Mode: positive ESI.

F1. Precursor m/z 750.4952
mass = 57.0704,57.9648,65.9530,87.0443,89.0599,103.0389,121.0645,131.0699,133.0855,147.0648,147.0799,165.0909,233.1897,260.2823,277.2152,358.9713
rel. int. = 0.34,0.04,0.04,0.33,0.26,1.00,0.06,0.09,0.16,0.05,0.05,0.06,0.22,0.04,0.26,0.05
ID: Ion C38H72NO13+, likely [M+NH4]+ of C38H68O13; structure open. RT 20.1 min.
Annotated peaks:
  57.0704 = C4H9+
  87.0443 = C4H7O2+
  89.0599 = C4H9O2+
  103.0389 = C4H7O3+
  121.0645 = C8H9O+
  131.0699 = C6H11O3+
  133.0855 = C6H13O3+
  147.0648 = C6H11O4+
  147.0799 = C10H11O+
  165.0909 = C10H13O2+
  233.1897 = C16H25O+
  277.2152 = C18H29O2+

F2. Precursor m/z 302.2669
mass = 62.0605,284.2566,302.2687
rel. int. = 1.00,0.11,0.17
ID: Ion C17H36NO3+, likely [M+H]+ of C17H35NO3; structure open. Class: Organonitrogen compounds. RT 20.1 min.
Ranked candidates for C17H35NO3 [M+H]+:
  17% CCCCCCCCCCCCC(O)CC(=O)NCCO (in silico)
  4% O=C(CCCCCCCCCCCCCCO)NCCO (in silico)
  79% not listed
Annotated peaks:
  62.0605 = C2H8NO+
  302.2687 = C17H36NO3+ (precursor)

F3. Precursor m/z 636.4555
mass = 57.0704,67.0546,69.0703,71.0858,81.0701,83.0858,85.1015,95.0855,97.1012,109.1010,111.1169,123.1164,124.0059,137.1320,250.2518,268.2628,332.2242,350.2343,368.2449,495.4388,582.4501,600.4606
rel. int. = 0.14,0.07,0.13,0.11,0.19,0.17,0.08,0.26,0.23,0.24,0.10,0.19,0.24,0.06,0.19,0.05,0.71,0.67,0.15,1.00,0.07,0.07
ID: Fragments are those of a phosphatidylethanolamine. Mass fits PE 28:0, C33H66NO8P, as [M+H]+. RT 19.9 min.
Annotated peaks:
  57.0704 = C4H9+
  67.0546 = C5H7+
  69.0703 = C5H9+
  71.0858 = C5H11+
  81.0701 = C6H9+
  83.0858 = C6H11+
  85.1015 = C6H13+
  95.0855 = C7H11+
  97.1012 = C7H13+
  109.1010 = C8H13+
  111.1169 = C8H15+
  123.1164 = C9H15+
  137.1320 = C10H17+
  250.2518 = C17H32N+
  268.2628 = C17H34NO+
  495.4388 = C31H59O4+ (loss of C2H8NO4P)
  582.4501 = C30H65NO7P+ (loss of C3H2O)

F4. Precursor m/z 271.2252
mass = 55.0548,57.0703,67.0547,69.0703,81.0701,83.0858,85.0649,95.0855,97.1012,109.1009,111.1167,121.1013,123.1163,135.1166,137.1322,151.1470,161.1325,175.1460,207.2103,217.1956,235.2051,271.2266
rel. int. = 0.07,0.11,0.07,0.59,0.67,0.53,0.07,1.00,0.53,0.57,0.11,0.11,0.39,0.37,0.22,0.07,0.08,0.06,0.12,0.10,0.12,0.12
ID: The ion is C16H31O3+. RT 20.0 min.
Annotated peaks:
  55.0548 = C4H7+
  57.0703 = C4H9+
  67.0547 = C5H7+
  69.0703 = C5H9+
  81.0701 = C6H9+ (loss of C10H22O3)
  83.0858 = C6H11+ (loss of C10H20O3)
  85.0649 = C5H9O+ (loss of C11H22O2)
  95.0855 = C7H11+ (loss of C9H20O3)
  97.1012 = C7H13+ (loss of C9H18O3)
  109.1009 = C8H13+ (loss of C8H18O3)
  111.1167 = C8H15+ (loss of C8H16O3)
  121.1013 = C9H13+ (loss of C7H18O3)
  123.1163 = C9H15+ (loss of C7H16O3)
  135.1166 = C10H15+ (loss of C6H16O3)
  137.1322 = C10H17+ (loss of C6H14O3)
  151.1470 = C11H19+ (loss of C5H12O3)
  207.2103 = C15H27+ (loss of CH2O2 + H2O)
  217.1956 = C16H25+ (loss of 3 H2O)
  235.2051 = C16H27O+ (loss of 2 H2O)
  271.2266 = C16H31O3+ (precursor)

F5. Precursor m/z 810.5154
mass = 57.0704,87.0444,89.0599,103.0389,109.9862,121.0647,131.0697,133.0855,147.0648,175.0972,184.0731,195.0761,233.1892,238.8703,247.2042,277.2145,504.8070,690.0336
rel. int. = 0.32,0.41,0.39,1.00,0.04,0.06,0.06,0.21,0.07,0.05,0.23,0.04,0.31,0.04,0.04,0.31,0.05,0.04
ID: Ion C40H76NO15+, likely [M+NH4]+ of C40H72O15; structure open. Class: Benzene and substituted derivatives. RT 20.0 min.
Ranked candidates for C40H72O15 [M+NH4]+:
  18% CCCCCCCCc1ccc(OCCOCCOCCOCCOCCOCCOCCOCCOCCOCCOCCOCCOCC(=O)O)cc1
  16% CC(C)(C)CC(C)(C)c1ccc(OCCOCCOCCOCCOCCOCCOCCOCCOCCOCCOCCOCCOCC(=O)O)cc1 (in silico)
  66% not listed
Annotated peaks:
  57.0704 = C4H9+
  87.0444 = C4H7O2+
  89.0599 = C4H9O2+
  103.0389 = C4H7O3+
  121.0647 = C8H9O+
  131.0697 = C6H11O3+
  133.0855 = C6H13O3+
  147.0648 = C6H11O4+
  184.0731 = C9H12O4+•
  233.1892 = C16H25O+
  247.2042 = C17H27O+

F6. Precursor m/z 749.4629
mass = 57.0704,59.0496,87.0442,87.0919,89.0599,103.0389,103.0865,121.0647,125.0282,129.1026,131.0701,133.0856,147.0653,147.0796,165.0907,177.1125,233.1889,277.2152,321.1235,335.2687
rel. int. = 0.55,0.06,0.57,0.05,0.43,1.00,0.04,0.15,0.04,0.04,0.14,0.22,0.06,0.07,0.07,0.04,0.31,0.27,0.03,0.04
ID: The ion is C38H69O14+. Another ion of the same compound would help confirm this. RT 20.0 min.
Annotated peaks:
  57.0704 = C4H9+
  59.0496 = C3H7O+
  87.0442 = C4H7O2+
  89.0599 = C4H9O2+
  103.0389 = C4H7O3+
  121.0647 = C8H9O+
  131.0701 = C6H11O3+
  133.0856 = C6H13O3+
  147.0653 = C6H11O4+
  147.0796 = C10H11O+
  165.0907 = C10H13O2+
  233.1889 = C16H25O+
  277.2152 = C18H29O2+

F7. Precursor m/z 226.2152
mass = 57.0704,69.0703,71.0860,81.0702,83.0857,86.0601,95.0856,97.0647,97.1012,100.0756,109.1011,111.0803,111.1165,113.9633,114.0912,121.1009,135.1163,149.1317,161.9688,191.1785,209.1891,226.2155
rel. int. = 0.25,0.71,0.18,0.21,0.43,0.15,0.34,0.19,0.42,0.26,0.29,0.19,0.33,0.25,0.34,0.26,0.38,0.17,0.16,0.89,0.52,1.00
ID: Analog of FA 18:1 amide; mass difference -56.0626, -C4H8. Ion C14H28NO+, neutral C14H27NO. Probably C4H8 fewer (shorter chain); the site is not known. The link is tentative. RT 20.0 min.
Annotated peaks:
  57.0704 = C4H9+ (loss of C10H19NO)
  69.0703 = C5H9+ (loss of C9H19NO)
  71.0860 = C5H11+ (loss of C9H17NO)
  81.0702 = C6H9+ (loss of C8H19NO)
  83.0857 = C6H11+ (loss of C8H17NO)
  86.0601 = C4H8NO+ (loss of C10H20)
  95.0856 = C7H11+ (loss of C7H17NO)
  97.0647 = C6H9O+ (loss of C8H19N)
  97.1012 = C7H13+ (loss of C7H15NO)
  100.0756 = C5H10NO+ (loss of C9H18)
  109.1011 = C8H13+ (loss of C6H15NO)
  111.0803 = C7H11O+ (loss of C7H17N)
  111.1165 = C8H15+ (loss of C6H13NO)
  114.0912 = C6H12NO+ (loss of C8H16)
  121.1009 = C9H13+ (loss of C5H15NO)
  149.1317 = C11H17+ (loss of C3H11NO)
  191.1785 = C14H23+ (loss of H2O + NH3)
  209.1891 = C14H25O+ (loss of NH3)
  226.2155 = C14H28NO+ (precursor)

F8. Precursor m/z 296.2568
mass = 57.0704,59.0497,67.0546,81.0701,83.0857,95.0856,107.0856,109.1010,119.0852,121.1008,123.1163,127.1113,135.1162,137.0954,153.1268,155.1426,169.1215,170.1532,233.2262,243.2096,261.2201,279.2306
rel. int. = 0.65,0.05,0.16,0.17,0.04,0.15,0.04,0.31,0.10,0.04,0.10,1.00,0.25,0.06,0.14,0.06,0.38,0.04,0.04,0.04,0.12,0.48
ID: The ion is C18H34NO2+. RT 19.8 min.
Annotated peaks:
  57.0704 = C4H9+
  59.0497 = C3H7O+
  67.0546 = C5H7+
  81.0701 = C6H9+
  83.0857 = C6H11+
  95.0856 = C7H11+
  107.0856 = C8H11+ (loss of C10H23NO2)
  109.1010 = C8H13+ (loss of C10H21NO2)
  119.0852 = C9H11+ (loss of C9H23NO2)
  121.1008 = C9H13+ (loss of C9H21NO2)
  123.1163 = C9H15+ (loss of C9H19NO2)
  127.1113 = C8H15O+ (loss of C10H19NO)
  135.1162 = C10H15+ (loss of C8H19NO2)
  137.0954 = C9H13O+ (loss of C9H21NO)
  153.1268 = C10H17O+ (loss of C8H17NO)
  155.1426 = C10H19O+ (loss of C8H15NO)
  169.1215 = C10H17O2+ (loss of C8H17N)
  170.1532 = C10H20NO+ (loss of C8H14O)
  233.2262 = C17H29+ (loss of CH5NO2)
  243.2096 = C18H27+ (loss of 2 H2O + NH3)
  261.2201 = C18H29O+ (loss of H2O + NH3)
  279.2306 = C18H31O2+ (loss of NH3)

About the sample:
Sample origin: Leeuwenhoekiella aequorea
Instrument: Q Exactive Plus
Study design: Metabolite extracts of marine bacterial isolates from the Wadden Sea were submitted as reference data for microbeMASST. Each run is a different bacterial isolate, with no treatment comparison.
Preparation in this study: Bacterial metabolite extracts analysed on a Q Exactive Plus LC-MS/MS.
Setting: Wadden Sea isolate
Material: bacterial metabolite extract
Title: microbeMASST submission MPI Bremen
MassIVE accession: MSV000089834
